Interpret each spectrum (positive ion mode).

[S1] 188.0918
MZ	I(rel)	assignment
128.0706	100	C6H10NO2+ (C2H4O2 lost)
84.0449	78	C4H6NO+
111.0443	73	C6H7O2+ (C2H7NO2 lost)
170.0810	59	C8H12NO3+ (H2O lost)
83.0497	49	C5H7O+
126.0550	43	C6H8NO2+ (C2H6O2 lost)
188.0921	28	precursor
110.0603	23	C6H8NO+ (C2H6O3 lost)
129.0546	19	C6H9O3+ (C2H5NO lost)
86.0605	14	C4H8NO+
82.0657	13	C5H8N+
146.0811	11	C6H12NO3+ (C2H2O lost)
152.0704	10	C8H10NO2+ (2 H2O lost)
98.0604	10	C5H8NO+ (C3H6O3 lost)
Call: Ion formula C8H14NO4+; adduct and structure open. (p = 1.00). Eluted at 108 s.

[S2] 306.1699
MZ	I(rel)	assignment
306.1703	100	precursor
130.0864	5	C6H12NO2+
274.1444	4	C16H20NO3+ (CH4O lost)
96.0812	4	C6H10N+
216.1380	3	C14H18NO+ (C3H6O3 lost)
87.0445	3	C4H7O2+
116.0708	2	C5H10NO2+
274.1254	2
121.0289	2	C7H5O2+
126.0550	2	C6H8NO2+
98.0604	2	C5H8NO+
288.1261	1
288.1605	1	C17H22NO3+ (H2O lost)
244.1328	1	C15H18NO2+ (C2H6O2 lost)
Call: Ion formula C17H24NO4+; adduct and structure open. (p = 0.90). Eluted at 111 s.

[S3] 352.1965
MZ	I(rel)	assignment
160.0968	100	C7H14NO3+
174.1125	85	C8H16NO3+
118.0865	42	C5H12NO2+
192.1229	38	C8H18NO4+
320.1701	32
98.0604	30	C5H8NO+
88.0762	28	C4H10NO+
102.0553	23	C4H8NO2+
169.0495	23	C8H9O4+
112.0759	22	C6H10NO+
142.0863	19	C7H12NO2+
334.1307	19
335.1238	18
132.1019	15	C6H14NO2+
Call: Ion C15H30NO8+, likely [M+H]+ of C15H29NO8; structure open. (p = 0.96). Eluted at 113 s.

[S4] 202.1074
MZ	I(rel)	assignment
84.0450	100	C4H6NO+
126.0551	65	C6H8NO2+ (C3H8O2 lost)
142.0862	64	C7H12NO2+ (C2H4O2 lost)
202.1071	60	precursor
99.0445	56	C5H7O2+
111.0443	48	C6H7O2+ (C3H9NO2 lost)
140.0705	43	C7H10NO2+ (C2H6O2 lost)
98.0605	42	C5H8NO+
75.0448	41	C3H7O2+
110.0604	37	C6H8NO+ (C3H8O3 lost)
128.0707	36	C6H10NO2+ (C3H6O2 lost)
83.0498	36	C5H7O+
125.0599	33	C7H9O2+ (C2H7NO2 lost)
143.0703	24	C7H11O3+ (C2H5NO lost)
Call: Ion formula C9H16NO4+; adduct and structure open. (p = 1.00). Eluted at 115 s.

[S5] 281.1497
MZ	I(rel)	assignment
281.1504	100	precursor
263.1388	19	C14H19N2O3+ (H2O lost)
245.1284	19	C14H17N2O2+ (2 H2O lost)
123.0793	8
122.0715	3
263.1037	2
165.0771	1
264.1221	1
221.1310	1
219.1496	1	C13H19N2O+ (CH2O3 lost)
127.0391	1	C6H7O3+
264.0857	1
81.0705	1
236.0916	1
Call: Ion formula C14H21N2O4+; adduct and structure open. (p = 1.00). Eluted at 116 s.

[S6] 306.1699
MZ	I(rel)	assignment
306.1701	100	precursor
130.0863	6	C6H12NO2+
96.0812	5	C6H10N+
274.1442	4	C16H20NO3+ (CH4O lost)
87.0447	3	C4H7O2+
274.1255	2
98.0606	2	C5H8NO+
181.0495	2	C9H9O4+
121.0285	2	C7H5O2+
288.1597	1	C17H22NO3+ (H2O lost)
289.1189	1
138.0546	1	C7H8NO2+
247.0696	1
111.0445	1	C6H7O2+
Call: Ion formula C17H24NO4+; adduct and structure open. (p = 0.90). Eluted at 117 s.

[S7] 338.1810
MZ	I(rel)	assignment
306.1544	100	C13H24NO7+ (CH4O lost)
130.0863	55	C6H12NO2+
160.0968	20	C7H14NO3+
87.0446	18	C4H7O2+
288.1443	17	C13H22NO6+ (CH6O2 lost)
98.0604	17	C5H8NO+
146.0809	16	C6H12NO3+
84.0449	13	C4H6NO+
320.1177	12
321.1069	10
128.0705	9	C6H10NO2+
204.1233	9	C9H18NO4+
88.0763	8	C4H10NO+
111.0443	8	C6H7O2+
Call: Ion C14H28NO8+, likely [M+H]+ of C14H27NO8; structure open. (p = 0.98). Eluted at 119 s.

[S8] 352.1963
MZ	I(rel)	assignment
174.1125	100	C8H16NO3+
118.0864	63	C5H12NO2+
192.1228	56	C8H18NO4+
160.0967	51	C7H14NO3+
320.1696	40
88.0762	37	C4H10NO+
112.0760	29	C6H10NO+
132.1019	24	C6H14NO2+
334.1354	22
98.0606	20	C5H8NO+
335.1233	19
85.0288	16	C4H5O2+
99.0445	15	C5H7O2+
102.0553	15	C4H8NO2+
Call: Ion C15H30NO8+, likely [M+H]+ of C15H29NO8; structure open. (p = 0.96). Eluted at 119 s.

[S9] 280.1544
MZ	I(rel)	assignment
280.1545	100	precursor
166.1225	4	C10H16NO+
262.1076	4
182.1174	3	C10H16NO2+ (C5H6O2 lost)
148.1119	3	C10H14N+
262.1478	2
220.1322	2
262.1805	2
206.1175	1	C12H16NO2+ (C3H6O2 lost)
234.1484	1	C14H20NO2+ (CH2O2 lost)
234.1128	1	C13H16NO3+ (C2H6O lost)
150.0269	1
192.1016	1	C11H14NO2+ (C4H8O2 lost)
216.1022	1	C13H14NO2+ (C2H8O2 lost)
Call: Ion formula C15H22NO4+; adduct and structure open. (p = 0.98). Eluted at 124 s.

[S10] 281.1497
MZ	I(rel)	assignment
281.1491	100	precursor
245.1284	21	C14H17N2O2+ (2 H2O lost)
263.1387	20	C14H19N2O3+ (H2O lost)
123.0793	14
122.0715	5
165.0774	2
263.1037	2
264.1224	1
150.0549	1	C8H8NO2+
81.0467	1
207.1142	1
264.0851	1
221.1318	1
235.1111	1
Call: Ion formula C14H21N2O4+; adduct and structure open. (p = 1.00). Eluted at 128 s.

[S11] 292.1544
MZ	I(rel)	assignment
292.1547	100	precursor
274.1442	3	C16H20NO3+ (H2O lost)
274.1086	3
275.1404	1
246.1135	1	C14H16NO3+ (C2H6O lost)
140.0706	1	C7H10NO2+
232.0968	1	C13H14NO3+ (C3H8O lost)
275.1044	1
264.1237	1	C14H18NO4+ (C2H4 lost)
218.1176	1	C13H16NO2+ (C3H6O2 lost)
115.0390	1	C5H7O3+
96.0812	1	C6H10N+
182.0816	1	C9H12NO3+
110.0602	1	C6H8NO+
Call: Ion formula C16H22NO4+; adduct and structure open. (p = 0.97). Eluted at 128 s.

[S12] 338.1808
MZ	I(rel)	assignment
306.1545	100	C13H24NO7+ (CH4O lost)
130.0864	59	C6H12NO2+
146.0812	36	C6H12NO3+
87.0446	24	C4H7O2+
160.0968	22	C7H14NO3+
98.0605	20	C5H8NO+
288.1440	18	C13H22NO6+ (CH6O2 lost)
84.0450	16	C4H6NO+
320.1174	12
144.1020	11	C7H14NO2+
128.0708	10	C6H10NO2+
142.0865	10	C7H12NO2+
104.0710	10	C4H10NO2+
88.0762	9	C4H10NO+
Call: Ion C14H28NO8+, likely [M+H]+ of C14H27NO8; structure open. (p = 0.99). Eluted at 132 s.

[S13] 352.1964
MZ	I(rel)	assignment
118.0865	100	C5H12NO2+
174.1125	67	C8H16NO3+
112.0760	40	C6H10NO+
160.0969	37	C7H14NO3+
320.1698	32
88.0763	32	C4H10NO+
98.0605	25	C5H8NO+
132.1019	24	C6H14NO2+
334.1346	19
142.0862	19	C7H12NO2+
335.1232	15
85.0290	13	C4H5O2+
114.0917	11	C6H12NO+
156.1018	10	C8H14NO2+
Call: Ion C15H30NO8+, likely [M+H]+ of C15H29NO8; structure open. Class: Organooxygen compounds. (p = 0.97). Eluted at 132 s.

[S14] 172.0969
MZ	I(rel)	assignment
172.0970	100	precursor
96.0449	67	C5H6NO+ (C3H8O2 lost)
113.0600	57	C6H9O2+ (C2H5NO lost)
148.9771	30
154.0862	27	C8H12NO2+ (H2O lost)
112.0760	20	C6H10NO+ (C2H4O2 lost)
85.0654	12	C5H9O+ (C3H5NO2 lost)
125.9612	10
110.0604	9	C6H8NO+ (C2H6O2 lost)
98.0605	8	C5H8NO+ (C3H6O2 lost)
95.0496	7	C6H7O+ (C2H7NO2 lost)
130.0863	7	C6H12NO2+ (C2H2O lost)
109.1015	6
130.9666	5
Call: Ion formula C8H14NO3+; adduct and structure open. (p = 0.99). Eluted at 133 s.

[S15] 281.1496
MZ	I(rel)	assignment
281.1497	100	precursor
245.1284	21	C14H17N2O2+ (2 H2O lost)
263.1386	19
263.1036	2
150.0552	2	C8H8NO2+
123.0796	1
264.1222	1
264.0862	1
235.1115	1
221.1309	1
122.0721	1
219.1497	1
237.1232	1
Call: Ion formula C14H21N2O4+; adduct and structure open. (p = 0.99). Eluted at 134 s.
Possible structures for C14H20N2O4 [M+H]+ (probability): NCCCC(NC(Cc1ccccc1)C(=O)O)C(=O)O, p=0.16 | 2,5-bis(propylamino)terephthalic acid, CCCNc1cc(C(=O)O)c(NCCC)cc1C(=O)O, p=0.09 | something else, p=0.75

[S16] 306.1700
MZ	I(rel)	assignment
306.1700	100	precursor
130.0862	4	C6H12NO2+
288.1277	2
96.0813	2	C6H10N+
289.1185	2
181.0496	1	C9H9O4+
87.0446	1	C4H7O2+
287.9870	1
84.0448	1	C4H6NO+
126.0547	1	C6H8NO2+
288.1610	1	C17H22NO3+ (H2O lost)
98.0603	1	C5H8NO+
144.0655	1	C6H10NO3+
139.0390	1	C7H7O3+
Call: Ion formula C17H24NO4+; adduct and structure open. (p = 0.94). Eluted at 135 s.

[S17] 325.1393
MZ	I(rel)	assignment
325.1402	100	precursor
307.1292	36	C15H19N2O5+ (H2O lost)
308.1121	10
279.1336	8	C14H19N2O4+ (CH2O2 lost)
289.1167	8
307.0897	7
293.1131	6	C14H17N2O5+ (CH4O lost)
261.1218	5
275.1027	5	C14H15N2O4+ (CH6O2 lost)
280.1186	5	C14H18NO5+ (CH3NO lost)
263.1398	4	C14H19N2O3+ (CH2O3 lost)
122.0715	4
220.0972	4	C12H14NO3+
123.0794	4
Call: Ion formula C15H21N2O6+; adduct and structure open. (p = 0.99). Eluted at 137 s.

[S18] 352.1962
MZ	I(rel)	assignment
118.0864	100	C5H12NO2+
174.1125	44	C8H16NO3+
160.0969	33	C7H14NO3+
112.0759	30	C6H10NO+
320.1695	27
88.0762	24	C4H10NO+
98.0604	20	C5H8NO+
142.0861	18	C7H12NO2+
334.1352	17
132.1019	16	C6H14NO2+
335.1234	11
85.0288	10	C4H5O2+
334.0939	10
125.0711	10
Call: Ion C15H30NO8+, likely [M+H]+ of C15H29NO8; structure open. (p = 0.97). Eluted at 138 s.

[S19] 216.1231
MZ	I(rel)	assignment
216.1224	100	precursor
98.0605	20	C5H8NO+
140.0705	17	C7H10NO2+ (C3H8O2 lost)
156.1020	10	C8H14NO2+ (C2H4O2 lost)
113.0599	8	C6H9O2+
154.1226	8	C9H16NO+ (CH2O3 lost)
125.0598	7	C7H9O2+ (C3H9NO2 lost)
142.0862	7	C7H12NO2+ (C3H6O2 lost)
184.0967	5	C9H14NO3+ (CH4O lost)
166.0862	5	C9H12NO2+ (CH6O2 lost)
124.0758	5	C7H10NO+ (C3H8O3 lost)
172.0969	4	C8H14NO3+ (C2H4O lost)
83.0497	4	C5H7O+
129.0547	3	C6H9O3+ (C4H9NO lost)
Call: Ion formula C10H18NO4+; adduct and structure open. (p = 1.00). Eluted at 143 s.

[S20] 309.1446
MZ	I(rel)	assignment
309.1463	100	precursor
291.1337	21	C15H19N2O4+ (H2O lost)
291.0972	13
279.1447	6
292.0815	5
292.1189	4	C15H18NO5+ (NH3 lost)
263.1013	4
263.1404	3	C14H19N2O3+ (CH2O2 lost)
184.0971	3	C9H14NO3+
273.1223	3
249.1226	3
122.0715	3
124.0757	3	C7H10NO+
126.0220	3
Call: Ion formula C15H21N2O5+; adduct and structure open. (p = 0.98). Eluted at 143 s.

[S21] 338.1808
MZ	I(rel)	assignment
306.1545	100	C13H24NO7+ (CH4O lost)
130.0863	72	C6H12NO2+
146.0811	29	C6H12NO3+
87.0446	24	C4H7O2+
98.0605	18	C5H8NO+
288.1438	17
160.0969	13	C7H14NO3+
204.1228	9	C9H18NO4+
172.0970	8	C8H14NO3+
142.0861	7	C7H12NO2+
88.0762	6	C4H10NO+
85.0290	6	C4H5O2+
274.1292	6	C12H20NO6+ (C2H8O2 lost)
320.1208	5
Call: Ion C14H28NO8+, likely [M+H]+ of C14H27NO8; structure open. (p = 1.00). Eluted at 143 s.

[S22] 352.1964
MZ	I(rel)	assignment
118.0865	100	C5H12NO2+
174.1125	52	C8H16NO3+
112.0760	32	C6H10NO+
320.1702	31	C14H26NO7+ (CH4O lost)
160.0968	29	C7H14NO3+
88.0762	23	C4H10NO+
132.1019	21	C6H14NO2+
98.0605	17	C5H8NO+
142.0863	15	C7H12NO2+
334.1350	12
125.0711	12
156.1017	10	C8H14NO2+
114.0916	10	C6H12NO+
85.0290	10	C4H5O2+
Call: Ion C15H30NO8+, likely [M+H]+ of C15H29NO8; structure open. (p = 0.96). Eluted at 144 s.

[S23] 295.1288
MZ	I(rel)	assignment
295.1295	100	precursor
277.1180	28	C14H17N2O4+ (H2O lost)
249.1235	9	C13H17N2O3+ (CH2O2 lost)
233.1291	8	C13H17N2O2+ (CH2O3 lost)
263.1025	7	C13H15N2O4+ (CH4O lost)
278.1026	7	C14H16NO5+ (NH3 lost)
277.1542	6
231.1119	5
152.0706	4	C8H10NO2+
259.1098	4
189.0899	4
251.1380	4
250.1063	3
232.0967	3	C13H14NO3+ (CH5NO2 lost)
Call: Ion formula C14H19N2O5+; adduct and structure open. (p = 1.00). Eluted at 151 s.

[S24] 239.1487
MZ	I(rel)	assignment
89.0602	100	C4H9O2+
133.0859	41	C6H13O3+
221.1293	7
177.1124	5	C8H17O4+ (C2H6O2 lost)
165.1024	5
203.1183	4
151.0964	4
107.0706	4
195.1241	2
175.1237	2
126.0914	2
87.0446	2
221.0930	1
177.1374	1
Call: Ion formula C10H23O6+; adduct and structure open. Possibly formed in the source. (p = 1.00). Eluted at 152 s.

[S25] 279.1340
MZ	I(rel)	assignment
279.1349	100	precursor
261.1230	13	C14H17N2O3+ (H2O lost)
149.0233	8	C8H5O3+
170.0812	4	C8H12NO3+
262.1063	4
247.1082	3	C13H15N2O3+ (CH4O lost)
261.0868	3
202.1069	3	C9H16NO4+ (C5H3N lost)
233.1319	3
128.0707	2	C6H10NO2+
234.1125	2	C13H16NO3+ (CH3NO lost)
127.0391	2	C6H7O3+
83.0497	2	C5H7O+
111.0443	2	C6H7O2+
Call: Ion formula C14H19N2O4+; adduct and structure open. (p = 0.91). Eluted at 152 s.

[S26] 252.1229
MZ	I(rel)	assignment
234.1123	100	C13H16NO3+ (H2O lost)
252.1233	32	precursor
206.1172	6	C12H16NO2+ (CH2O2 lost)
234.0748	3
193.0721	3
234.1504	3
147.0636	2
216.1017	2
220.0962	2
188.1065	2
206.0809	2
148.0754	2
111.0443	1
235.1088	1
Call: Ion C13H18NO4+, likely [M+H]+ of C13H17NO4; structure open. (p = 0.96). Eluted at 156 s.

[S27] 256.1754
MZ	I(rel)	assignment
89.0602	100	C4H9O2+ (piece *CCOCCO)
239.1488	81	C10H23O6+ (NH3 lost)
133.0859	67	C6H13O3+ (piece *CCOCCOCCO)
177.1122	11	C8H17O4+ (piece *CCOCCOCCOCCO)
151.0965	6	C6H15O4+ (piece *OCCOCCOCCO)
196.1329	5
215.0892	5
195.1231	4	C8H19O5+ (piece *OCCOCCOCCOCCO)
238.1046	3
107.0705	3
182.1172	3
238.1422	3
87.0447	2
196.0953	2
Call: [M+NH4]+ of C10H22O6: pentaethylene glycol, OCCOCCOCCOCCOCCO. (p = 0.91). Eluted at 156 s.
Possible structures for C10H22O6 [M+NH4]+ (probability): pentaethylene glycol, OCCOCCOCCOCCOCCO, p=0.91 | something else, p=0.09

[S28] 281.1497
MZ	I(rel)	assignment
281.1499	100	precursor
263.1389	21	C14H19N2O3+ (H2O lost)
245.1290	11	C14H17N2O2+ (2 H2O lost)
263.1031	4
124.0759	4	C7H10NO+
193.1345	3	C11H17N2O+ (C3H4O3 lost)
136.0619	3
237.1232	2	C12H17N2O3+ (C2H4O lost)
123.0796	2
264.1222	2
219.1489	2	C13H19N2O+ (CH2O3 lost)
176.1067	2	C11H14NO+
235.1455	2	C13H19N2O2+ (CH2O2 lost)
162.0410	2
Call: Ion formula C14H21N2O4+; adduct and structure open. (p = 0.97). Eluted at 157 s.

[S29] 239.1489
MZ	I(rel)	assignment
89.0602	100	C4H9O2+
133.0859	41	C6H13O3+
239.1450	11
177.1123	5	C8H17O4+ (C2H6O2 lost)
151.0964	4
107.0706	3
195.1234	2
221.1284	2
87.0445	1
203.1188	1
165.1023	1
Call: Ion formula C10H23O6+; adduct and structure open. Possibly formed in the source. (p = 1.00). Eluted at 158 s.

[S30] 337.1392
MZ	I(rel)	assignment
337.1400	100	precursor
319.1292	24	C16H19N2O5+ (H2O lost)
263.9595	12
301.1177	11
305.1131	10	C15H17N2O5+ (CH4O lost)
291.1335	6
262.9561	5
287.1025	5	C15H15N2O4+ (CH6O2 lost)
165.0503	4	C4H9N2O5+
275.1393	4	C15H19N2O3+ (CH2O3 lost)
277.1182	4	C14H17N2O4+ (C2H4O2 lost)
319.1660	4
319.0908	4
273.1215	4	C12H19NO6+•
Call: Ion formula C16H21N2O6+; adduct and structure open. (p = 0.99). Eluted at 158 s.

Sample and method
Organism listed for the study: Microbiota
Mass spectrometer: Q Exactive
Sample metadata: material: coral reef dissolved organic matter; method: Q Exactive
Data set: 190325 TX CU18 MCSMAC MeOH H20 FA
